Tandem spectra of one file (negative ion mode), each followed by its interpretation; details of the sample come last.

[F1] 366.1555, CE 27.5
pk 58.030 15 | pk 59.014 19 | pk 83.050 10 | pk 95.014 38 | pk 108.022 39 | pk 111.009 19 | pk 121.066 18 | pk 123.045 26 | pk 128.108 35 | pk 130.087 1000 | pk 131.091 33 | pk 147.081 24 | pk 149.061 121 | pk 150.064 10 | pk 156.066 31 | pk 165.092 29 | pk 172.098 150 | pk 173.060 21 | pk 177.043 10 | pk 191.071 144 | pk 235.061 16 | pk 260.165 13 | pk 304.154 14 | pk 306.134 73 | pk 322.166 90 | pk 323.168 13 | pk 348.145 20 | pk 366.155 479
Fragments: 322.166 C17H24NO5-, 306.134 C16H20NO5-, 191.071 C11H11O3-, 172.098 C8H14NO3-, 149.061 C9H9O2-, 130.087 C6H12NO2-. Likely formula C18H25NO7 ([M-H]-, ion C18H24NO7-). Likely class: Carboxylic acids and derivatives.

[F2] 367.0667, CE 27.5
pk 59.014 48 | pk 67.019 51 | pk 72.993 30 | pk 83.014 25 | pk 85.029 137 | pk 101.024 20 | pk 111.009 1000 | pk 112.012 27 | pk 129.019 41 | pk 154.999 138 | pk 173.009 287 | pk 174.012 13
Fragment formulas: 173.009 C6H5O6-, 111.009 C5H3O3-, 85.029 C4H5O2-, 67.019 C4H3O-. Likely formula C16H16O10 ([M-H]-, ion C16H15O10-). Likely class: Carboxylic acids and derivatives.
Chance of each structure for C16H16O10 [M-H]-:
  COc1cc(C=CC(=O)OC(C(=O)O)C(CC(=O)O)C(=O)O)ccc1O (in silico) 0.16
  COc1cc(C=CC(=O)OC(=O)CC(O)(CC(=O)O)C(=O)O)ccc1O 0.04
  none of these 0.80

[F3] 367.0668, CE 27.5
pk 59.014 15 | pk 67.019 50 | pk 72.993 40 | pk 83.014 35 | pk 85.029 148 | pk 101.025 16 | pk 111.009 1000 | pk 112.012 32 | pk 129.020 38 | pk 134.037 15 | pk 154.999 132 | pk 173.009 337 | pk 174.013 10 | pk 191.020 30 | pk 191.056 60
Fragment formulas: 173.009 C6H5O6-, 111.009 C5H3O3-, 85.029 C4H5O2-, 67.019 C4H3O-. Likely formula C16H16O10 ([M-H]-, ion C16H15O10-). Likely class: Carboxylic acids and derivatives.
Chance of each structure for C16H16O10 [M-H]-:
  COc1cc(C=CC(=O)OC(C(=O)O)C(CC(=O)O)C(=O)O)ccc1O (in silico) 0.16
  COc1cc(C=CC(=O)OC(=O)CC(O)(CC(=O)O)C(=O)O)ccc1O 0.04
  none of these 0.80

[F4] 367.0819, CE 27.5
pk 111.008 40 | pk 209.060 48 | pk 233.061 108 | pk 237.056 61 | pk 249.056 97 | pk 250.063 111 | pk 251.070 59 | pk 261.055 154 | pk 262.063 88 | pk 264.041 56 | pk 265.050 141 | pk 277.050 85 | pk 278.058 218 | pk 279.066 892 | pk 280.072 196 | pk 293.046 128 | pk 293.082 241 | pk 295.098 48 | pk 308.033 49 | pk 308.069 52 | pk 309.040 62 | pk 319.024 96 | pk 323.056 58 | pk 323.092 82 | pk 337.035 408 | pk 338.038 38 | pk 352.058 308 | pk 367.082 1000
Main product ions: 293.082 C18H13O4-, 279.066 C17H11O4-, 261.055 C17H9O3-. The ion is C20H15O7-.

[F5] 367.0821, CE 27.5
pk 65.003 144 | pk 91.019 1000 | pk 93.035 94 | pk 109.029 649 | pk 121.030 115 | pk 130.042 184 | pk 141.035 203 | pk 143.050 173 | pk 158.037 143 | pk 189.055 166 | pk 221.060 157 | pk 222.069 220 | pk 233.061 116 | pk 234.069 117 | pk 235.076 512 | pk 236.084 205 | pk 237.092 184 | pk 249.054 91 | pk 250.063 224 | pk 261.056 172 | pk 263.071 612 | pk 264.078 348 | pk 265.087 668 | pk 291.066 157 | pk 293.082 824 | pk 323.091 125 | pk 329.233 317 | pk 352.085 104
Fragment formulas: 293.082 C18H13O4-, 265.087 C17H13O3-. The ion is C20H15O7-.

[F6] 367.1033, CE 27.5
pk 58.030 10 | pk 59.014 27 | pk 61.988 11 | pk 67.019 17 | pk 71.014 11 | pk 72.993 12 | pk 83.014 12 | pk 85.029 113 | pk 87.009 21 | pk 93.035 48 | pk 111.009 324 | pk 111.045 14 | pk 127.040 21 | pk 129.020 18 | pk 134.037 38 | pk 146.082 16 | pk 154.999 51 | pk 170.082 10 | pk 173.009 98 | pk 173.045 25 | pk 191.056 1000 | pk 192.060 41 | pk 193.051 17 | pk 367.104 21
Neutral losses: C10H8O3 (a feruloyl unit) to 191.056. Characteristic ions: 191.056 quinate, 59.014 acetate or sugar cross-ring ion. Formula C17H20O9, ion [M-H]-. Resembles 3-O-Feruloylquinic acid (COc1cc(C=CC(=O)OC2CC(O)(C(=O)O)CC(O)C2O)ccc1O) but not peak for peak; possibly an isomer. (Organooxygen compounds). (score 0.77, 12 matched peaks).

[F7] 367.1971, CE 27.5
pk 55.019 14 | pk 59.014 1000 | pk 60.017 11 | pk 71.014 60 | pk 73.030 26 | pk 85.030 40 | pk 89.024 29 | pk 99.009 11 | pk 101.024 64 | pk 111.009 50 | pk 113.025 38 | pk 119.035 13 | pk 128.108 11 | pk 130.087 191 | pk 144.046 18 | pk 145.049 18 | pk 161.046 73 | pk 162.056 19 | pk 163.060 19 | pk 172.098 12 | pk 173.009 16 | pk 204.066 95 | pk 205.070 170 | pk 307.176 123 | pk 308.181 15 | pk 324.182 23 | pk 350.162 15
Peaks explained: 307.176 C14H27O7-, 59.014 C2H3O2-. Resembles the [M+HCOO]- spectrum of 2-(hydroxymethyl)-6-(3-hydroxy-6-methylheptoxy)oxane-3,4,5-triol (CC(C)CCC(O)CCOC1OC(CO)C(O)C(O)C1O, m/z 353.1817); the precursor differs by +CH2. Formula C15H30O7, [M+HCOO]-. Treat the relationship as a lead only. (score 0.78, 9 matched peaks).

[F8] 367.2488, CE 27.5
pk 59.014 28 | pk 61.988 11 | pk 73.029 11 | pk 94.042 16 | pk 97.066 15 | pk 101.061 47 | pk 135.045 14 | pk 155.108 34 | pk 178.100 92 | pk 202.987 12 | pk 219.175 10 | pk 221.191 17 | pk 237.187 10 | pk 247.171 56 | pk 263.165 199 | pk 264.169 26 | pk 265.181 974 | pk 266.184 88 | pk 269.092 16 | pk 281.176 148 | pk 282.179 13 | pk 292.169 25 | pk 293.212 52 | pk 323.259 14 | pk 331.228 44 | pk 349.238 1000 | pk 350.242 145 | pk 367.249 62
Main product ions: 349.238 C21H33O4-, 293.212 C18H29O3-, 281.176 C16H25O4-, 265.181 C16H25O3-, 263.165 C16H23O3-, 247.171 C16H23O2-. Likely formula C21H36O5 ([M-H]-, ion C21H35O5-).
Chance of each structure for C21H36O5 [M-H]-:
  CC(C)CCC1=C(O)C(O)(CCC(C)C)C(=O)C(C(O)CC(C)C)=C1O 0.10
  CCC(C)C(=O)C1=C(O)C(O)(C(O)CCC(C)C)C(CC=C(C)C)C1O 0.09
  CCC(C)C(O)C1=C(O)C(CCC(C)C)=C(O)C(O)(CCC(C)C)C1=O 0.05
  CC(C)CCC(O)C1(O)C(O)=C(C(=O)CC(C)C)C(=O)C1CCC(C)C 0.04
  none of these 0.72

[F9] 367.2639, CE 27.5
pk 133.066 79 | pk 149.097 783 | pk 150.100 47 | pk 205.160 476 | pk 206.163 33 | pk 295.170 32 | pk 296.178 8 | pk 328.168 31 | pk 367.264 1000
Peaks explained: 205.160 C14H21O-, 149.097 C10H13O-, 133.066 C9H9O-. Likely formula C25H36O2 ([M-H]-, ion C25H35O2-). Likely class: Benzene and substituted derivatives.
Chance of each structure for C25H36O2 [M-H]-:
  CC(C)(C)CC(C)(C)c1ccc(O)c(Cc2cc(C(C)(C)C)ccc2O)c1 (in silico) 0.18
  CC(C)(C)c1cc(Cc2cccc(C(C)(C)C)c2O)c(O)c(C(C)(C)C)c1 0.04
  CC(C)(C)c1ccc(O)c(Cc2cc(C(C)(C)C)cc(C(C)(C)C)c2O)c1 (in silico) 0.03
  none of these 0.75

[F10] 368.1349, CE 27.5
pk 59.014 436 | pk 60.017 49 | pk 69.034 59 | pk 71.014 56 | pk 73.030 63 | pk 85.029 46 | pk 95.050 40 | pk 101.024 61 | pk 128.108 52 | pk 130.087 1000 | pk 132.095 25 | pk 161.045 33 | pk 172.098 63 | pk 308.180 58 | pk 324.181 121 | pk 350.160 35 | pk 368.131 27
Assigned ions: 172.098 C8H14NO3-, 130.087 C6H12NO2-, 101.024 C4H5O3-, 73.030 C3H5O2-, 69.034 C4H5O-, 59.014 C2H3O2-. Best ion formula, uncertain: C17H22NO8-.

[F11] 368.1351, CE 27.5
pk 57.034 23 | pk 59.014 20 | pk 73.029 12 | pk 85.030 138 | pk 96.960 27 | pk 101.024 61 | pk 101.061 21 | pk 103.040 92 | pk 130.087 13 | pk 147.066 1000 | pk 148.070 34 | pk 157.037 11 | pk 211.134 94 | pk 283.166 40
Assigned ions: 211.134 C12H19O3-, 147.066 C6H11O4-, 85.030 C4H5O2-. Best ion formula, uncertain: C17H22NO8-.

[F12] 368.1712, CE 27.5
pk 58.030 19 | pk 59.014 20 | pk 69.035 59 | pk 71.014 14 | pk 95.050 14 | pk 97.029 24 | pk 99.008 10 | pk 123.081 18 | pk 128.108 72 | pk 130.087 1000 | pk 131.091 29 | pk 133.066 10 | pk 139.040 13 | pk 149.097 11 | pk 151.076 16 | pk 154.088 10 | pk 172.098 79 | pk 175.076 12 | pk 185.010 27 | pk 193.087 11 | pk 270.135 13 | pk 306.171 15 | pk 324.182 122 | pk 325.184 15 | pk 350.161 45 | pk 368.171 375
Fragments: 324.182 C17H26NO5-, 172.098 C8H14NO3-, 130.087 C6H12NO2-, 128.108 C7H14NO-. Likely formula C18H27NO7 ([M-H]-, ion C18H26NO7-). Likely class: Carboxylic acids and derivatives.

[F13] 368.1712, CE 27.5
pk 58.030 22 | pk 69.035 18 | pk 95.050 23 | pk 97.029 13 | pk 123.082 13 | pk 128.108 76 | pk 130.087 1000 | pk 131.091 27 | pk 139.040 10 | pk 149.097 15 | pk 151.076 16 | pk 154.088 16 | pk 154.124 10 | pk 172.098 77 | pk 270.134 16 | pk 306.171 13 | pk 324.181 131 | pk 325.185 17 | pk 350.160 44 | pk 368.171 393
Fragments: 324.181 C17H26NO5-, 172.098 C8H14NO3-, 130.087 C6H12NO2-, 128.108 C7H14NO-. Likely formula C18H27NO7 ([M-H]-, ion C18H26NO7-). Likely class: Carboxylic acids and derivatives.

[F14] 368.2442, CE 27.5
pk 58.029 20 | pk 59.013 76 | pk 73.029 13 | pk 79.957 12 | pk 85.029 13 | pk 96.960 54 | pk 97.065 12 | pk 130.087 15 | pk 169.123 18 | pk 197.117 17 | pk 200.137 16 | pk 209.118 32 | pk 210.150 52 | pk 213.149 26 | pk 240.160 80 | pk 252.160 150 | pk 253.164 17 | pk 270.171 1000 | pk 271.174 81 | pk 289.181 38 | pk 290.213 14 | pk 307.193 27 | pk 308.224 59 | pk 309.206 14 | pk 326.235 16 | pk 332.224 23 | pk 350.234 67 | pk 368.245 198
Main product ions: 270.171 C14H24NO4-, 252.160 C14H22NO3-. Likely formula C20H35NO5 ([M-H]-, ion C20H34NO5-).

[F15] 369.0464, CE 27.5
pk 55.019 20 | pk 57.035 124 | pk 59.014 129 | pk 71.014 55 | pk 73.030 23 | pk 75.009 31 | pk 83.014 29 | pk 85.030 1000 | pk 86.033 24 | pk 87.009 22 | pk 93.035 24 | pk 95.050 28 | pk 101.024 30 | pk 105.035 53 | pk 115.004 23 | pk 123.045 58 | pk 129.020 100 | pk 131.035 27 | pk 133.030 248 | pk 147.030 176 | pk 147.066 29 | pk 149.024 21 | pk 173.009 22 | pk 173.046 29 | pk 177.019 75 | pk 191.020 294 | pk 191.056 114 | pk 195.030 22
Main product ions: 191.020 C6H7O7-, 147.030 C5H7O5-, 133.030 C8H5O2-, 85.030 C4H5O2-. Likely formula C15H14O11 ([M-H]-, ion C15H13O11-).

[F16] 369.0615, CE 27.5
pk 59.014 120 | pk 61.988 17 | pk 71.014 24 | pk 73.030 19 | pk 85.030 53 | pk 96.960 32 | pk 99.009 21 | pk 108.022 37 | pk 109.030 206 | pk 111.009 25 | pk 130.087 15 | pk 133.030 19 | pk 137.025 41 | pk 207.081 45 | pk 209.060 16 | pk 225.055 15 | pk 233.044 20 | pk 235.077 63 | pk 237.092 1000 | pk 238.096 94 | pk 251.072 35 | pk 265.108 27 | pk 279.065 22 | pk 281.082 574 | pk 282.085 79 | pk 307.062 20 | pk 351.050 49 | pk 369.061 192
Assigned ions: 281.082 C17H13O4-, 237.092 C16H13O2-, 235.077 C16H11O2-, 109.030 C6H5O2-, 85.030 C4H5O2-, 59.014 C2H3O2-. Likely formula C19H14O8 ([M-H]-, ion C19H13O8-).
Chance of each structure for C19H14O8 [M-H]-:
  3-[1-(2,3-dicarboxyphenyl)prop-1-enyl]phthalic acid, CC=C(c1cccc(C(=O)O)c1C(=O)O)c1cccc(C(=O)O)c1C(=O)O 0.08
  2-[bis(2-carboxyphenyl)methylidene]butanedioic acid, O=C(O)CC(C(=O)O)=C(c1ccccc1C(=O)O)c1ccccc1C(=O)O 0.04
  none of these 0.88

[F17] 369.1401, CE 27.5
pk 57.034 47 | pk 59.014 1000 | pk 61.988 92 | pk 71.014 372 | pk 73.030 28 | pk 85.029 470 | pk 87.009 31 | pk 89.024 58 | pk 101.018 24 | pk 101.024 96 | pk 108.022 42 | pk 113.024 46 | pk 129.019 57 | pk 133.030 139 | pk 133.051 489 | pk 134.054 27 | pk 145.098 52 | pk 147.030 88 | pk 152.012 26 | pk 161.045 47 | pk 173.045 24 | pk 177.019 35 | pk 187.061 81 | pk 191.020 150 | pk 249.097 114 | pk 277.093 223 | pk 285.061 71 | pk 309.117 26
Fragment formulas: 133.051 C5H9O4-, 85.029 C4H5O2-, 71.014 C3H3O2-, 59.014 C2H3O2-. The ion is C14H25O11-.

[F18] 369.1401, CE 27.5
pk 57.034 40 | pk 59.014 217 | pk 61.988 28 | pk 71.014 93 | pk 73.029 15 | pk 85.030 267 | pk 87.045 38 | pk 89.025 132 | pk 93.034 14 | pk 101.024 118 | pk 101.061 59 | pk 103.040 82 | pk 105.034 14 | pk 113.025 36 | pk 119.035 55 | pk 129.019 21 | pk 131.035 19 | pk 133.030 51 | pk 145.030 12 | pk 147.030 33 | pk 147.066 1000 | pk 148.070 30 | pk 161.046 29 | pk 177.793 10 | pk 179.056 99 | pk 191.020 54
Main product ions: 147.066 C6H11O4-, 89.025 C3H5O3-, 85.030 C4H5O2-, 59.014 C2H3O2-. The ion is C14H25O11-.

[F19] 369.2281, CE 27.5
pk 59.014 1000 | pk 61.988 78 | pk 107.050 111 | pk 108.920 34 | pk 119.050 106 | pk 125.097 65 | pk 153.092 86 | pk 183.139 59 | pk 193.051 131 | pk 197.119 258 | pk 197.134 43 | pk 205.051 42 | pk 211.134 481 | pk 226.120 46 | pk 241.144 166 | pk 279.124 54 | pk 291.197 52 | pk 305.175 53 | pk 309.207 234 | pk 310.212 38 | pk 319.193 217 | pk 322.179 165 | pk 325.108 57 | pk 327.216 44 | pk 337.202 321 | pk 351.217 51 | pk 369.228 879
Main product ions: 337.202 C19H29O5-, 211.134 C12H19O3-, 59.014 C2H3O2-. The ion is C20H33O6-.

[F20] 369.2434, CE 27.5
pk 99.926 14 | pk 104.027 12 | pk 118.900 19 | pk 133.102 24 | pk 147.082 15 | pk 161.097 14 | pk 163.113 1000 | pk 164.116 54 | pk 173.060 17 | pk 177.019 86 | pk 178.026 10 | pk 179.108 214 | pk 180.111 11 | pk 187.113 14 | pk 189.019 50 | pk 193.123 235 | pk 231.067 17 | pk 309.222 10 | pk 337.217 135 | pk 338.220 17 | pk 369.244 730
Assigned ions: 337.217 C23H29O2-, 193.123 C12H17O2-, 179.108 C11H15O2-, 163.113 C11H15O-. Likely formula C24H34O3 ([M-H]-, ion C24H33O3-). Likely class: Benzene and substituted derivatives.

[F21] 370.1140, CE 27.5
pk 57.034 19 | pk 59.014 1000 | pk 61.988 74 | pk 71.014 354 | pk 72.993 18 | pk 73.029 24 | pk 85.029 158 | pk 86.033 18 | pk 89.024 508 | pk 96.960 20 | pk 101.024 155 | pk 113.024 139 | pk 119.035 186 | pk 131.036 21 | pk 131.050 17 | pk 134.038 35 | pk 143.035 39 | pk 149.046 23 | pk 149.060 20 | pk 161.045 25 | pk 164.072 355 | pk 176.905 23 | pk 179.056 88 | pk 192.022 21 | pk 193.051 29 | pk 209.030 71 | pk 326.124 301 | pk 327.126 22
Fragment formulas: 89.024 C3H5O3-, 59.014 C2H3O2-. Likely formula C16H21NO9 ([M-H]-, ion C16H20NO9-).

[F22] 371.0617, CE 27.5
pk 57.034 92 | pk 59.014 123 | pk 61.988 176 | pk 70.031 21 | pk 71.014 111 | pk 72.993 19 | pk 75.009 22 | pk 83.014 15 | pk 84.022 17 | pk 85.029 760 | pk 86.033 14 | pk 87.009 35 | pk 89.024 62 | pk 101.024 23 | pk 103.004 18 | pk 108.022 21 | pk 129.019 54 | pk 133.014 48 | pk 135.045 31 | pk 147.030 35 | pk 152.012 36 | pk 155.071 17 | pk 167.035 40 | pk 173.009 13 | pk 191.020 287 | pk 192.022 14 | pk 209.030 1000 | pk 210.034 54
Fragments: 209.030 C6H9O8-, 191.020 C6H7O7-, 85.029 C4H5O2-, 71.014 C3H3O2-, 59.014 C2H3O2-, 57.034 C3H5O-. The ion is C15H15O11-. Likely class: Organooxygen compounds.

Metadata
Source given for the study: Rostellularia procumbens
Instrument: Q Exactive
Dataset: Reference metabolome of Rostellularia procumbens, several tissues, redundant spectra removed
